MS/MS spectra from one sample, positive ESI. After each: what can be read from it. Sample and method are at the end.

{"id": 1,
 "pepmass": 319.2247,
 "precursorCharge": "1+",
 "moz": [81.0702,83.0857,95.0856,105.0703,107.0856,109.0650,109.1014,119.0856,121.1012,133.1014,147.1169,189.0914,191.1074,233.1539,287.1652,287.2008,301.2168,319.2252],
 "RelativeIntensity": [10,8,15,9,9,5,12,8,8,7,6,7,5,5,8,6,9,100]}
Composition C18H32NaO3+; not identified further. Another ion of the same compound would help confirm this. RT = 10.3 min.
Peak assignments: m/z 81.0702 C6H9+; m/z 83.0857 C6H11+; m/z 95.0856 C7H11+; m/z 105.0703 C8H9+; m/z 107.0856 C8H11+; m/z 109.0650 C7H9O+; m/z 109.1014 C8H13+; m/z 119.0856 C9H11+; m/z 133.1014 C10H13+; m/z 147.1169 C11H15+; m/z 319.2252 C18H32NaO3+ precursor

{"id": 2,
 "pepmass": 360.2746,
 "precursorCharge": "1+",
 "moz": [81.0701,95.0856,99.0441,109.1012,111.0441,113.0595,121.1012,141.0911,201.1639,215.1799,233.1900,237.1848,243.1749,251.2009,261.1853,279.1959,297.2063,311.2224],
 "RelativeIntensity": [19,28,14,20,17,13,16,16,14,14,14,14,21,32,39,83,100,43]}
Ion C19H38NO5+, likely [M+NH4]+ of C19H34O5; structure open. RT = 10.3 min.
Peak assignments: m/z 81.0701 C6H9+; m/z 95.0856 C7H11+; m/z 99.0441 C5H7O2+; m/z 109.1012 C8H13+; m/z 111.0441 C6H7O2+; m/z 113.0595 C6H9O2+; m/z 141.0911 C8H13O2+; m/z 215.1799 C16H23+; m/z 233.1900 C16H25O+; m/z 243.1749 C17H23O+; m/z 251.2009 C16H27O2+; m/z 261.1853 C17H25O2+ (loss of C2H13NO3); m/z 279.1959 C17H27O3+ (loss of C2H11NO2); m/z 297.2063 C17H29O4+ (loss of C2H9NO); m/z 311.2224 C18H31O4+ (loss of CH7NO)

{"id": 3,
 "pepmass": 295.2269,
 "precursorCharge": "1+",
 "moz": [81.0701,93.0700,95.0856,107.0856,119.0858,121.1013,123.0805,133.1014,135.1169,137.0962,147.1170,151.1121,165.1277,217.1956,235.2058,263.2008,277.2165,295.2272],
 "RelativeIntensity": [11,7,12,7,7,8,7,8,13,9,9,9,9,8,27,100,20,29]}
Composition C18H31O3+; not identified further. RT = 10.4 min.
Peak assignments: m/z 81.0701 C6H9+; m/z 93.0700 C7H9+; m/z 95.0856 C7H11+; m/z 107.0856 C8H11+; m/z 119.0858 C9H11+; m/z 123.0805 C8H11O+; m/z 133.1014 C10H13+; m/z 135.1169 C10H15+; m/z 137.0962 C9H13O+; m/z 147.1170 C11H15+; m/z 151.1121 C10H15O+; m/z 165.1277 C11H17O+; m/z 217.1956 C16H25+ (loss of C2H6O3); m/z 235.2058 C16H27O+ (loss of C2H4O2); m/z 263.2008 C17H27O2+ (loss of CH4O); m/z 277.2165 C18H29O2+ (loss of H2O); m/z 295.2272 C18H31O3+ precursor

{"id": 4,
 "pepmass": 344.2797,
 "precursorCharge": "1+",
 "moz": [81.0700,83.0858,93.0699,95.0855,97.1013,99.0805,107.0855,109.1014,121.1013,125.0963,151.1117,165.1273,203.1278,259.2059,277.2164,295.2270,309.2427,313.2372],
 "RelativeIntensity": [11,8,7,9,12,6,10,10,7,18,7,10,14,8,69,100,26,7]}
Composition C19H38NO4+; not identified further. Class: Fatty Acyls. RT = 10.4 min.
Peak assignments: m/z 81.0700 C6H9+; m/z 83.0858 C6H11+; m/z 93.0699 C7H9+; m/z 95.0855 C7H11+; m/z 97.1013 C7H13+; m/z 99.0805 C6H11O+; m/z 107.0855 C8H11+; m/z 109.1014 C8H13+; m/z 125.0963 C8H13O+; m/z 151.1117 C10H15O+; m/z 165.1273 C11H17O+; m/z 203.1278 C10H19O4+; m/z 259.2059 C18H27O+ (loss of CH11NO3); m/z 277.2164 C18H29O2+ (loss of CH9NO2); m/z 295.2270 C18H31O3+ (loss of CH7NO); m/z 309.2427 C19H33O3+ (loss of H2O + NH3); m/z 313.2372 C18H33O4+ (loss of CH5N)

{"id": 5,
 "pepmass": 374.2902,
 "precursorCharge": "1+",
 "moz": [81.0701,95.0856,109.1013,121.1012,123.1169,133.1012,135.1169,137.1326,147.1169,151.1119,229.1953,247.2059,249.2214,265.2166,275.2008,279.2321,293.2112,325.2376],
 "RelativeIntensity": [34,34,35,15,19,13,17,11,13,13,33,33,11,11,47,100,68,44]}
Composition C20H40NO5+; not identified further. RT = 10.4 min.
Peak assignments: m/z 81.0701 C6H9+; m/z 95.0856 C7H11+; m/z 109.1013 C8H13+; m/z 123.1169 C9H15+; m/z 133.1012 C10H13+; m/z 135.1169 C10H15+; m/z 137.1326 C10H17+; m/z 147.1169 C11H15+; m/z 151.1119 C10H15O+; m/z 229.1953 C17H25+; m/z 247.2059 C17H27O+; m/z 249.2214 C17H29O+; m/z 265.2166 C17H29O2+; m/z 275.2008 C18H27O2+ (loss of C2H13NO3); m/z 279.2321 C18H31O2+ (loss of C2H9NO3); m/z 293.2112 C18H29O3+ (loss of C2H11NO2); m/z 325.2376 C19H33O4+ (loss of CH7NO)

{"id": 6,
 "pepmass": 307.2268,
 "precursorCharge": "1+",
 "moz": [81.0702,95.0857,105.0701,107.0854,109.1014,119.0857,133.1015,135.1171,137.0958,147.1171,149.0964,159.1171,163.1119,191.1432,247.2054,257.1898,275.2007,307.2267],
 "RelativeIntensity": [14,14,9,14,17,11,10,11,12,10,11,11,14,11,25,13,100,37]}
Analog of 8-[3-oxo-2-[(E)-pent-2-enyl]cyclopenten-1-yl]octanoic acid (CCC=CCC1=C(CCCCCCCC(=O)O)CCC1=O); mass difference +14.0157, +CH2. That gives C19H30O3 ([M+H]+). Most simply one more CH2 (methylated form or homolog), position undetermined. The scaffold is a hypothesis. RT = 10.4 min.
Peak assignments: m/z 81.0702 C6H9+; m/z 95.0857 C7H11+; m/z 105.0701 C8H9+; m/z 107.0854 C8H11+; m/z 109.1014 C8H13+; m/z 119.0857 C9H11+; m/z 133.1015 C10H13+; m/z 135.1171 C10H15+; m/z 137.0958 C9H13O+; m/z 147.1171 C11H15+; m/z 149.0964 C10H13O+; m/z 159.1171 C12H15+; m/z 163.1119 C11H15O+; m/z 191.1432 C13H19O+; m/z 247.2054 C17H27O+ (loss of C2H4O2); m/z 257.1898 C18H25O+ (loss of CH6O2); m/z 275.2007 C18H27O2+ (loss of CH4O); m/z 307.2267 C19H31O3+ precursor

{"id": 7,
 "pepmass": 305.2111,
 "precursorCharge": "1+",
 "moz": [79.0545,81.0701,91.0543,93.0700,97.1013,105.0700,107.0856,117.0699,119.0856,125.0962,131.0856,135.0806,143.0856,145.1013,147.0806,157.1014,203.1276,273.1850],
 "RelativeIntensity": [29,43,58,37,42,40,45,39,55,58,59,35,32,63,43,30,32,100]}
Composition C19H29O3+; not identified further. RT = 10.4 min.
Peak assignments: m/z 79.0545 C6H7+; m/z 81.0701 C6H9+; m/z 91.0543 C7H7+; m/z 93.0700 C7H9+; m/z 97.1013 C7H13+; m/z 105.0700 C8H9+; m/z 107.0856 C8H11+; m/z 117.0699 C9H9+; m/z 119.0856 C9H11+; m/z 125.0962 C8H13O+; m/z 131.0856 C10H11+; m/z 135.0806 C9H11O+; m/z 143.0856 C11H11+; m/z 145.1013 C11H13+; m/z 147.0806 C10H11O+; m/z 157.1014 C12H13+; m/z 273.1850 C18H25O2+ (loss of CH4O)

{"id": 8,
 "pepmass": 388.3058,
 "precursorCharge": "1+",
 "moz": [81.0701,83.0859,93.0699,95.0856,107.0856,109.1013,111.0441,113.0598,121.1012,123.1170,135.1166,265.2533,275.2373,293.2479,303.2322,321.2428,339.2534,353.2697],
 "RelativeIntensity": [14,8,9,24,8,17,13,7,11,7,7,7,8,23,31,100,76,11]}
Composition C21H42NO5+; not identified further. RT = 10.4 min.
Peak assignments: m/z 81.0701 C6H9+; m/z 83.0859 C6H11+; m/z 93.0699 C7H9+; m/z 95.0856 C7H11+; m/z 107.0856 C8H11+; m/z 109.1013 C8H13+; m/z 111.0441 C6H7O2+; m/z 113.0598 C6H9O2+; m/z 123.1170 C9H15+; m/z 135.1166 C10H15+; m/z 265.2533 C18H33O+; m/z 275.2373 C19H31O+; m/z 293.2479 C19H33O2+ (loss of C2H9NO3); m/z 303.2322 C20H31O2+ (loss of CH11NO3); m/z 321.2428 C20H33O3+ (loss of CH9NO2); m/z 339.2534 C20H35O4+ (loss of CH7NO); m/z 353.2697 C21H37O4+ (loss of H2O + NH3)

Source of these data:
Source given for the study: environmental samples
Preparation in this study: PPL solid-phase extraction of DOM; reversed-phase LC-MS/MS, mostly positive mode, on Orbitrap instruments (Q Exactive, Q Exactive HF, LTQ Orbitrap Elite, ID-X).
Run details: material: algae extract 45% in marine DOM; method: laboratory 1; extract: PPL solid-phase extraction
Dataset: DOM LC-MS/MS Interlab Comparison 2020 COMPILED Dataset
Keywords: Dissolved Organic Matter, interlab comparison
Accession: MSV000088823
